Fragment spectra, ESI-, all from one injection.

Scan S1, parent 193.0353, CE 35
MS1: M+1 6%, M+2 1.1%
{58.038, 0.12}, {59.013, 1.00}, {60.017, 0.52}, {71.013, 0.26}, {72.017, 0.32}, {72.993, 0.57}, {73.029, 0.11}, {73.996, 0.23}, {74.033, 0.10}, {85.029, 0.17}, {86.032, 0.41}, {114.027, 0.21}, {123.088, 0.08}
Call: C6H9O7-; most likely C6H10O7 as [M-H]-. No structure assigned. Confidence 0.99. Observed at 8.9 min.
Structure candidates for C6H10O7 [M-H]-, most likely first: sorbosonic acid, O=C(O)C(=O)C(O)C(O)C(O)CO, p=0.34 | Glucuronic acid, O=C(O)C1OC(O)C(O)C(O)C1O, p=0.08 | not listed, p=0.58
Assigned peaks: 59.013 C2H3O2- | 71.013 C3H3O2- | 72.993 C2HO3- | 73.029 C3H5O2- | 85.029 C4H5O2-

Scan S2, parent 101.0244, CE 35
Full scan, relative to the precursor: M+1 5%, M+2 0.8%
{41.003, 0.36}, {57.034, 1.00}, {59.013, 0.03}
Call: The ion is C4H5O3-. Confidence 1.00. Observed at 8.9 min.
Assigned peaks: 41.003 C2HO- (loss of C2H4O2) | 57.034 C3H5O- (loss of CO2)

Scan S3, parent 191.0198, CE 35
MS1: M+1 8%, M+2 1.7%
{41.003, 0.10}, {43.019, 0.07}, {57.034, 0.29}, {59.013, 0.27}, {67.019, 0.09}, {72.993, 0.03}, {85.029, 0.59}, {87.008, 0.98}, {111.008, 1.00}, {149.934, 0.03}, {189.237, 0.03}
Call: Putatively Citric acid (C6H8O7, [M-H]-): O=C(O)CC(O)(CC(=O)O)C(=O)O Isomers are not excluded. Observed at 8.9 min.
Assigned peaks: 41.003 C2HO- | 43.019 C2H3O- | 57.034 C3H5O- | 59.013 C2H3O2- acetate or sugar cross-ring ion | 67.019 C4H3O- | 85.029 C4H5O2- | 87.008 C3H3O3- | 111.008 C5H3O3- (loss of CH4O4)

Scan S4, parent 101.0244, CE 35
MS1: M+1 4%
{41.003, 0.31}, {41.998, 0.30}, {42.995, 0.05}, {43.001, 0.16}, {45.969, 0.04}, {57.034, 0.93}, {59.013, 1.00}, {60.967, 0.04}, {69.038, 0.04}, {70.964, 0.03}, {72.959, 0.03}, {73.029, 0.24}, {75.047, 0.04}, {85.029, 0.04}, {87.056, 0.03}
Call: The ion is C4H5O3-. Confidence 1.00. Observed at 8.9 min.
Assigned peaks: 41.003 C2HO- (loss of C2H4O2) | 57.034 C3H5O- (loss of CO2) | 59.013 C2H3O2- (loss of C2H2O) | 73.029 C3H5O2- (loss of CO)

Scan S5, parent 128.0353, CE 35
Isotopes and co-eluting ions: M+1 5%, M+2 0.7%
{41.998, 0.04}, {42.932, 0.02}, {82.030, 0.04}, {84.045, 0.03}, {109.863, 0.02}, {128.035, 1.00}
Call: The ion is C5H6NO3-. Confidence 1.00. Observed at 8.9 min.
Assigned peaks: 41.998 CNO- (loss of C4H6O2) | 82.030 C4H4NO- (loss of CH2O2) | 84.045 C4H6NO- (loss of CO2) | 128.035 precursor

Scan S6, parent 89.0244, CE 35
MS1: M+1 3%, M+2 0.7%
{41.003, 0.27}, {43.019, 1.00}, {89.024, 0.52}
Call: The ion is C3H5O3-. Confidence 1.00. Observed at 9.0 min.
Assigned peaks: 41.003 C2HO- (loss of CH4O2) | 43.019 C2H3O- (loss of CH2O2) | 89.024 precursor

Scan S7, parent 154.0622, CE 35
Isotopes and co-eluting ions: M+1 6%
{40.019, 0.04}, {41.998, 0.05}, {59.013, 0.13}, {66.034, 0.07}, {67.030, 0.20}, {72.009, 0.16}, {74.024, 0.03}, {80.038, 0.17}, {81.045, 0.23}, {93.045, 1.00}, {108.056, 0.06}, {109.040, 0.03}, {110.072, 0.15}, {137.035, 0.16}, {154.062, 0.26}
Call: histidine, C6H9N3O2, [M-H]-, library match (level 2). SMILES O=C(O)C(N)Cc1cnc[nH]1. Observed at 9.0 min.
Assigned peaks: 66.034 C4H4N- (loss of C2H4N2O2) | 67.030 C3H3N2- (loss of C3H5NO2) | 72.009 C2H2NO2- (loss of C4H6N2) | 74.024 C2H4NO2- glycinate | 80.038 C4H4N2-• | 81.045 C4H5N2- (loss of C2H3NO2) | 93.045 C5H5N2- (loss of CH3NO2) | 108.056 C5H6N3- (loss of CH2O2) | 109.040 C5H5N2O- (loss of CH3NO) | 110.072 C5H8N3- (loss of CO2) | 137.035 C6H5N2O2- (loss of NH3) | 154.062 precursor

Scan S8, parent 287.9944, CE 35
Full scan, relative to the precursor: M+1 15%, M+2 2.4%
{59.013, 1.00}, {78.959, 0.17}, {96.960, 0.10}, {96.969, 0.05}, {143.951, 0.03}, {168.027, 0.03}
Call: Not annotated. Observed at 9.0 min.

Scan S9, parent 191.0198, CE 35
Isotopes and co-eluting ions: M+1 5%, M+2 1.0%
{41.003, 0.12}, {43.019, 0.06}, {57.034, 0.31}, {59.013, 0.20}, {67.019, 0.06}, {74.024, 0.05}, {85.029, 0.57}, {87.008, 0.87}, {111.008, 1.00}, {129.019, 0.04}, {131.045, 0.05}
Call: [M-H]- of Citric acid (C6H8O7); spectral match. O=C(O)CC(O)(CC(=O)O)C(=O)O. Observed at 9.0 min.
Assigned peaks: 41.003 C2HO- | 43.019 C2H3O- | 57.034 C3H5O- | 59.013 C2H3O2- acetate or sugar cross-ring ion | 67.019 C4H3O- | 85.029 C4H5O2- | 87.008 C3H3O3- | 111.008 C5H3O3- (loss of CH4O4) | 129.019 C5H5O4- (loss of CH2O3)

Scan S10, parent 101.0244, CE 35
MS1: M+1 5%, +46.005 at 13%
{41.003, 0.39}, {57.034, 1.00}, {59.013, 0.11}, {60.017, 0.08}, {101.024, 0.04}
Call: The ion is C4H5O3-. Confidence 1.00. Observed at 9.0 min.
Assigned peaks: 41.003 C2HO- (loss of C2H4O2) | 57.034 C3H5O- (loss of CO2) | 59.013 C2H3O2- (loss of C2H2O) | 101.024 precursor

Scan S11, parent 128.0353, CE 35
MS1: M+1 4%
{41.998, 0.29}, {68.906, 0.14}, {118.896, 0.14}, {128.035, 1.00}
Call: The ion is C5H6NO3-. Confidence 0.95. Observed at 9.0 min.
Assigned peaks: 41.998 CNO- (loss of C4H6O2) | 128.035 precursor

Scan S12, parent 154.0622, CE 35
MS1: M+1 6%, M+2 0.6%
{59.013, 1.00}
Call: The ion is C6H8N3O2-. Confidence 1.00. Observed at 9.0 min.
Assigned peaks: 59.013 C2H3O2- (loss of C4H5N3)

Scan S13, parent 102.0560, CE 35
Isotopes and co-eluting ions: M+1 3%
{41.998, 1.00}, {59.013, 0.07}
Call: The ion is C4H8NO2-. May be an in-source fragment. Confidence 0.99. Observed at 9.0 min.
Assigned peaks: 41.998 CNO- (loss of C3H8O) | 59.013 C2H3O2- (loss of C2H5N)

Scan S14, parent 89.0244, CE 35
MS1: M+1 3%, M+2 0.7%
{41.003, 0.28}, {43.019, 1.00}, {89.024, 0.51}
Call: The ion is C3H5O3-. Confidence 1.00. Observed at 9.0 min.
Assigned peaks: 41.003 C2HO- (loss of CH4O2) | 43.019 C2H3O- (loss of CH2O2) | 89.024 precursor

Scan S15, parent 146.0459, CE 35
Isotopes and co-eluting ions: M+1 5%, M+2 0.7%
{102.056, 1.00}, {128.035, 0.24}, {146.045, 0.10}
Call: [M-H]- of glutamic acid (C5H9NO4); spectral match. NC(CCC(=O)O)C(=O)O Stereochemistry is not determined. Observed at 9.0 min.
Assigned peaks: 102.056 C4H8NO2- (loss of CO2) | 128.035 C5H6NO3- (loss of H2O) | 146.045 precursor

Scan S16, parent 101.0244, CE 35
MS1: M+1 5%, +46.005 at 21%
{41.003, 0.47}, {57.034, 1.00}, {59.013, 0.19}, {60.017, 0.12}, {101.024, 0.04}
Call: The ion is C4H5O3-. Confidence 1.00. Observed at 9.1 min.
Assigned peaks: 41.003 C2HO- (loss of C2H4O2) | 57.034 C3H5O- (loss of CO2) | 59.013 C2H3O2- (loss of C2H2O) | 101.024 precursor

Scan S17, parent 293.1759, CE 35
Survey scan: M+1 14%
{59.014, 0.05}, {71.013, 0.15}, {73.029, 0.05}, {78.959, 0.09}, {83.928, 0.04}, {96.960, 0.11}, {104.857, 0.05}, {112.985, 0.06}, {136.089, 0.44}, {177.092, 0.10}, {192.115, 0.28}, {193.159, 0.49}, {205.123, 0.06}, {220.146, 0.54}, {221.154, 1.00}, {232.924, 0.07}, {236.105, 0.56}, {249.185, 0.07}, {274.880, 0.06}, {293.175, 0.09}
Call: The ion is C17H25O4-. Confidence 1.00. Observed at 9.1 min.
Assigned peaks: 59.014 C2H3O2- | 71.013 C3H3O2- | 73.029 C3H5O2- | 136.089 C9H12O-• | 177.092 C11H13O2- | 192.115 C12H16O2-• | 193.159 C13H21O- | 205.123 C13H17O2- (loss of C4H8O2) | 220.146 C14H20O2-• | 221.154 C14H21O2- (loss of C3H4O2) | 236.105 C13H16O4-• | 249.185 C16H25O2- (loss of CO2) | 293.175 precursor

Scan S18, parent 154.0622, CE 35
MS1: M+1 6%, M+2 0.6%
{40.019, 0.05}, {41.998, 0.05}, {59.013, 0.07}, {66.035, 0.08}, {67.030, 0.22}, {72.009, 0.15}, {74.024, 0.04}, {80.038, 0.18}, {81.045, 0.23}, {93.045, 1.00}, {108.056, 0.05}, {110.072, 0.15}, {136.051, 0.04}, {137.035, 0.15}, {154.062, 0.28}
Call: Level 2: histidine | C6H9N3O2 | [M-H]- | NC(Cc1cnc[nH]1)C(=O)O. Observed at 9.1 min.
Assigned peaks: 66.035 C4H4N- (loss of C2H4N2O2) | 67.030 C3H3N2- (loss of C3H5NO2) | 72.009 C2H2NO2- (loss of C4H6N2) | 74.024 C2H4NO2- glycinate | 80.038 C4H4N2-• | 81.045 C4H5N2- (loss of C2H3NO2) | 93.045 C5H5N2- (loss of CH3NO2) | 108.056 C5H6N3- (loss of CH2O2) | 110.072 C5H8N3- (loss of CO2) | 136.051 C6H6N3O- (loss of H2O) | 137.035 C6H5N2O2- (loss of NH3) | 154.062 precursor

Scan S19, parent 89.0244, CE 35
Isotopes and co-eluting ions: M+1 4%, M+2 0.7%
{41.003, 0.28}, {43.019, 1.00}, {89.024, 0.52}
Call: The ion is C3H5O3-. Confidence 1.00. Observed at 9.1 min.
Assigned peaks: 41.003 C2HO- (loss of CH4O2) | 43.019 C2H3O- (loss of CH2O2) | 89.024 precursor

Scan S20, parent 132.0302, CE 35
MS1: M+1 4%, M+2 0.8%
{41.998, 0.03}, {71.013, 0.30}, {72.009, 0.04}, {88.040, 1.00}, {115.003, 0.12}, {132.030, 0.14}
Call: The ion is C4H6NO4-. Confidence 1.00. Observed at 9.1 min.
Assigned peaks: 71.013 C3H3O2- (loss of CH3NO2) | 72.009 C2H2NO2- (loss of C2H4O2) | 88.040 C3H6NO2- (loss of CO2) | 115.003 C4H3O4- (loss of NH3) | 132.030 precursor

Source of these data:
Organism: Homo sapiens
Instrument: Thermo Orbitrap Fusion Lumos Tribrid
This injection: clinical group: leukemia, long-term responder to CD19 CAR T therapy; method: HILIC negative; material: bone marrow serum; treatment: CD19 CAR T cell therapy; time: day 28 after CAR T infusion; outcome: Long-term responders
Data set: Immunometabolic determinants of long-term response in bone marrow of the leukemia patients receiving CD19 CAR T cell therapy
